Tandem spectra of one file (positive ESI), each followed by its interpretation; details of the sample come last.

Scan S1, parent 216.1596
198.1485:999[C11H20NO2+ (H2O lost)] 109.1013:694[C8H13+] 199.1352:507 97.1015:470[C7H13+] 155.1064:381[C9H15O2+ (C2H7NO lost)] 199.1144:335 216.1623:329 125.0960:320[C8H13O+ (C3H9NO2 lost)] 107.0857:222[C8H11+] 83.0859:209[C6H11+] 95.0858:208[C7H11+] 154.1224:188[C9H16NO+ (C2H6O2 lost)] 79.0547:186[C6H7+] 199.1544:164 173.1170:158[C9H17O3+ (C2H5N lost)] 81.0703:136[C6H9+] 119.0855:121[C9H11+ (C2H11NO3 lost)] 156.1114:116 171.1164:116 137.0959:100[C9H13O+ (C2H9NO2 lost)] 156.1381:93[C9H18NO+ (C2H4O2 lost)] 102.0552:91
-> Ion formula C11H22NO3+; adduct and structure open. (p = 0.99). tR 2.2 min.

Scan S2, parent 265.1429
265.1428:999[precursor] 193.0856:463[C11H13O3+ (C4H8O lost)] 111.0442:348[C6H7O2+] 175.0750:281[C11H11O2+ (C4H10O2 lost)] 147.0802:180[C10H11O+] 159.0802:146[C11H11O+] 159.1165:145[C12H15+] 187.1115:144[C13H15O+ (C2H6O3 lost)] 119.0856:122[C9H11+] 105.0701:121[C8H9+] 145.1010:119[C11H13+] 95.0494:117[C6H7O+] 189.0906:111[C12H13O2+ (C3H8O2 lost)] 247.1322:108[C15H19O3+ (H2O lost)] 133.0646:96[C9H9O+] 211.1110:90[C15H15O+ (3 H2O lost)] 229.1217:88[C15H17O2+ (2 H2O lost)] 131.0854:85[C10H11+] 194.0889:66 155.1063:62[C9H15O2+] 93.0702:61[C7H9+] 201.1270:61[C14H17O+ (CH2O2 + H2O lost)]
-> Ion formula C15H21O4+; adduct and structure open. (p = 1.00). tR 2.2 min.

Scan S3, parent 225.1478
123.1168:999[C9H15+] 85.0289:822[C4H5O2+] 207.1375:652[C13H19O2+ (H2O lost)] 123.0805:556[C8H11O+] 99.0443:408[C5H7O2+] 109.1013:372[C8H13+] 151.1115:326[C10H15O+ (C3H6O2 lost)] 121.1012:306[C9H13+] 149.0959:303[C10H13O+ (C3H8O2 lost)] 209.1530:300 107.0857:290[C8H11+] 133.1011:271[C10H13+ (C3H8O3 lost)] 125.0960:260[C8H13O+] 93.0702:251[C7H9+] 167.0699:236[C9H11O3+ (C4H10 lost)] 119.0856:226[C9H11+] 95.0858:204[C7H11+] 81.0704:203[C6H9+] 121.0648:194[C8H9O+] 127.0753:193[C7H11O2+ (C6H10O lost)] 109.0650:189[C7H9O+] 139.0751:182[C8H11O2+ (C5H10O lost)]
-> Ion formula C13H21O3+; adduct and structure open. (p = 1.00). tR 2.2 min.

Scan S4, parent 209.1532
99.0444:999[C5H7O2+] 133.1011:985[C10H13+ (C3H8O2 lost)] 151.1116:935[C10H15O+ (C3H6O lost)] 167.0700:874 123.0805:861[C8H11O+ (C5H10O lost)] 93.0702:740[C7H9+] 109.1014:736[C8H13+] 153.0908:623[C9H13O2+ (C4H8 lost)] 99.0807:581[C6H11O+] 149.0595:474 209.1565:438 107.0857:423[C8H11+] 119.0856:396[C9H11+ (C4H10O2 lost)] 173.1322:375[C13H17+ (2 H2O lost)] 191.1427:345[C13H19O+ (H2O lost)] 181.0857:328 109.0650:326[C7H9O+] 121.1012:322[C9H13+ (C4H8O2 lost)] 105.0701:321[C8H9+] 95.0859:313[C7H11+] 135.0803:306[C9H11O+ (C4H10O lost)] 127.0753:274[C7H11O2+ (C6H10 lost)]
-> Formula only (level 4): ion C13H21O2+; adduct uncertain. Possibly an in-source product of S3. tR 2.2 min.

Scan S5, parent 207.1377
95.0859:999[C7H11+] 123.0805:934[C8H11O+ (C5H8O lost)] 149.0959:611[C10H13O+ (C3H6O lost)] 207.1376:509[precursor] 119.0856:322[C9H11+ (C4H8O2 lost)] 189.1271:312[C13H17O+ (H2O lost)] 107.0857:307[C8H11+] 151.1115:265[C10H15O+ (C3H4O lost)] 133.1011:264[C10H13+ (C3H6O2 lost)] 161.1322:243[C12H17+ (CH2O2 lost)] 99.0444:236[C5H7O2+] 121.1012:233[C9H13+ (C4H6O2 lost)] 163.0750:216[C10H11O2+ (C3H8 lost)] 147.1166:212[C11H15+ (C2H4O2 lost)] 123.1168:206[C9H15+ (C4H4O2 lost)] 93.0702:188[C7H9+] 109.1014:185[C8H13+ (C5H6O2 lost)] 105.0701:185[C8H9+] 85.0652:178[C5H9O+] 165.1271:169[C11H17O+ (C2H2O lost)] 109.0650:151[C7H9O+ (C6H10O lost)] 153.0907:149[C9H13O2+ (C4H6 lost)]
-> Ion formula C13H19O2+; adduct and structure open. (p = 1.00) May be an in-source fragment of S3. tR 2.3 min.

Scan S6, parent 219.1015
219.1012:999[precursor] 189.0907:810[C12H13O2+ (CH2O lost)] 201.0907:325[C13H13O2+ (H2O lost)] 174.0673:306[C11H10O2+•] 159.0802:266[C11H11O+ (C2H4O2 lost)] 131.0854:210[C10H11+ (C3H4O3 lost)] 190.0941:125 175.0749:124[C11H11O2+ (C2H4O lost)] 141.0697:107[C11H9+ (C2H6O3 lost)] 157.0646:105[C11H9O+ (C2H6O2 lost)] 129.0699:103[C10H9+ (C3H6O3 lost)] 177.0907:86[C11H13O2+ (C2H2O lost)] 169.0644:85[C12H9O+ (CH6O2 lost)] 151.0751:83[C9H11O2+ (C4H4O lost)] 123.0806:80[C8H11O+ (C5H4O2 lost)] 161.0959:79[C11H13O+ (C2H2O2 lost)] 186.0672:77 191.1066:65[C12H15O2+ (CO lost)] 158.0725:54 202.0943:48 105.0699:45[C8H9+] 190.0580:42
-> Ion formula C13H15O3+; adduct and structure open. (p = 1.00). tR 2.3 min.

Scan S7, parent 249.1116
249.1117:999[precursor] 159.0802:214[C11H11O+ (C3H6O3 lost)] 187.0751:182[C12H11O2+ (C2H6O2 lost)] 204.0777:96[C12H12O3+•] 131.0855:96[C10H11+] 189.0907:94[C12H13O2+ (C2H4O2 lost)] 231.1011:70[C14H15O3+ (H2O lost)] 129.0699:63[C10H9+] 161.0958:59[C11H13O+ (C3H4O3 lost)] 157.0645:50[C11H9O+ (C3H8O3 lost)] 171.0802:47[C12H11O+ (C2H6O3 lost)] 221.1167:42[C13H17O3+ (CO lost)] 219.1012:33[C13H15O3+ (CH2O lost)] 199.0747:31[C13H11O2+ (CH6O2 lost)] 216.0775:31[C13H12O3+•] 188.0790:30 145.0647:28[C10H9O+] 160.0833:28 170.0720:25[C12H10O+•] 173.0595:25[C11H9O2+ (C3H8O2 lost)] 205.0836:25 143.0854:23[C11H11+]
-> Ion formula C14H17O4+; adduct and structure open. May be an in-source fragment. (p = 1.00). tR 2.4 min.

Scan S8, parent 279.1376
279.1378:999[precursor] 211.0750:563[C14H11O2+ (C5H8 lost)] 225.0906:528[C15H13O2+ (C4H6 lost)] 237.0906:525[C16H13O2+ (C3H6 lost)] 238.0943:130 212.0784:104 226.0939:99 107.0493:93[C7H7O+] 199.0750:92[C13H11O2+ (C6H8 lost)] 117.0701:83[C9H9+] 135.0803:81[C9H11O+] 223.0750:76[C15H11O2+ (C4H8 lost)] 131.0491:66[C9H7O+] 123.0441:46[C7H7O2+] 261.1272:44[C19H17O+ (H2O lost)] 251.1063:44[C17H15O2+ (C2H4 lost)] 116.0624:43 129.0699:42[C10H9+] 145.0646:38[C10H9O+] 133.0648:34[C9H9O+] 109.0285:29[C6H5O2+] 115.0543:29[C9H7+]
-> Ion formula C19H19O2+; adduct and structure open. (p = 0.99). tR 2.4 min.

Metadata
Source given for the study: environmental samples
Mass spectrometer: Q Exactive
Material: surface swab
Setting: roommates apartment
Extract: 50% ethanol swab
Title: MS Human Habitat Group 4
